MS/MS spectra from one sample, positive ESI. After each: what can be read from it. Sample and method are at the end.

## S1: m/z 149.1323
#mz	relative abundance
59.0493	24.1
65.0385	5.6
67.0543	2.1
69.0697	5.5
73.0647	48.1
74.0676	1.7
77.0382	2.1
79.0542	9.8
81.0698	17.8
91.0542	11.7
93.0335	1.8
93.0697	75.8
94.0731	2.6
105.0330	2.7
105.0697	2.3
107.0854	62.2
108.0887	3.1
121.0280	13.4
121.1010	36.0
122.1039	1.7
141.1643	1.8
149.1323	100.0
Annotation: Main product ions: 121.1010 C9H13+, 107.0854 C8H11+, 93.0697 C7H9+, 81.0698 C6H9+. The ion is C11H17+. Estimated probability 1.00. tR 11.3 min.

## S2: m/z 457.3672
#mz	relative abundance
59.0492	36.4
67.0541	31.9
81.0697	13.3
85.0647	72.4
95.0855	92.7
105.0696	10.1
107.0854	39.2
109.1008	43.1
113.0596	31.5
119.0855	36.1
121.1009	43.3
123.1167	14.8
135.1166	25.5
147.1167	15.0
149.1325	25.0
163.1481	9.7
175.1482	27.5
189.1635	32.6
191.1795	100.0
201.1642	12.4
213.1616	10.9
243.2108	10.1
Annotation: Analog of Uvaol (CC1CCC2(CO)CCC3(C)C(=CCC4C5(C)CCC(O)C(C)(C)C5CCC43C)C2C1C); mass difference +13.9793, +O -H2. So [M+H]+ of C30H48O3. The formula is firmer than the structure. tR 11.6 min.

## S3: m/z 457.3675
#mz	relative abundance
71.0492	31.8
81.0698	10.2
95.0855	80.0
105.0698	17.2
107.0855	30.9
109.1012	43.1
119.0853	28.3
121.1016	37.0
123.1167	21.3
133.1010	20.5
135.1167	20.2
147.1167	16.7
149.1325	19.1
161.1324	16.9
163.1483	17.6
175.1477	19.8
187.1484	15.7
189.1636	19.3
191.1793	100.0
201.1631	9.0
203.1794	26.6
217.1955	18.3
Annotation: Fragment formulas: 191.1793 C14H23+, 95.0855 C7H11+. Ion C30H49O3+, likely [M+H]+ of C30H48O3; structure open. Likely class: Prenol lipids. Estimated probability 0.91. tR 12.0 min.
Possible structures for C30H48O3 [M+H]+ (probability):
  0.30 Oleanolic acid, CC1(C)CCC2(C(=O)O)CCC3(C)C(=CCC4C5(C)CCC(O)C(C)(C)C5CCC43C)C2C1
  0.15 Ursolic acid, CC1CCC2(C(=O)O)CCC3(C)C(=CCC4C5(C)CCC(O)C(C)(C)C5CCC43C)C2C1C
  0.08 CC(C)=C1CCC2(C(=O)O)CCC3(C)C(CCC4C5(C)CCC(O)C(C)(C)C5CCC43C)C12
  0.04 28-oxoallobetulin, CC1(C)CCC23CCC4(C)C(CCC5C6(C)CCC(O)C(C)(C)C6CCC54C)C2C1OC3=O
  0.03 Maprounic acid, CC1(C)CCC2(C(=O)O)CC=C3C(C)(CCC4C3(C)CCC3C(C)(C)C(O)CCC43C)C2C1
  0.40 other

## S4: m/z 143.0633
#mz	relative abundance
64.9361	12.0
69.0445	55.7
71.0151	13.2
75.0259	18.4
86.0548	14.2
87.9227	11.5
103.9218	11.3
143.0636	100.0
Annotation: Ion C6H11N2S+, likely [M+H]+ of C6H10N2S; structure open. Estimated probability 0.91. tR 13.4 min.
Possible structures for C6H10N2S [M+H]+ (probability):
  0.14 3-imidazol-1-ylpropane-1-thiol, SCCCn1ccnc1
  0.04 2-pyrazol-1-ylpropane-2-thiol, CC(C)(S)n1cccn1
  0.03 1-imidazol-1-ylpropane-2-thiol, CC(S)Cn1ccnc1
  0.79 other

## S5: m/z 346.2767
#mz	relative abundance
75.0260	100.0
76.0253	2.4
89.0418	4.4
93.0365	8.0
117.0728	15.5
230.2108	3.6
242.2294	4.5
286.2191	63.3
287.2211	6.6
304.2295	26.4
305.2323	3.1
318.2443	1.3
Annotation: Peaks explained: 304.2295 C16H34NO2S+, 286.2191 C16H32NOS+, 117.0728 C6H13S+, 75.0260 C3H7S+. Best formula C19H39NO2S as [M+H]+; not identified further. tR 14.5 min.

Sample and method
The study covers: Aspergillaceae sp., Meruliaceae sp.
Acquired on: Q Exactive Plus
Extract: 50/50 methanol/water
Material: unwetted wood shavings
Data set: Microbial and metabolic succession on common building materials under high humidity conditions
Keywords: metabolomics, built environment, wood
MassIVE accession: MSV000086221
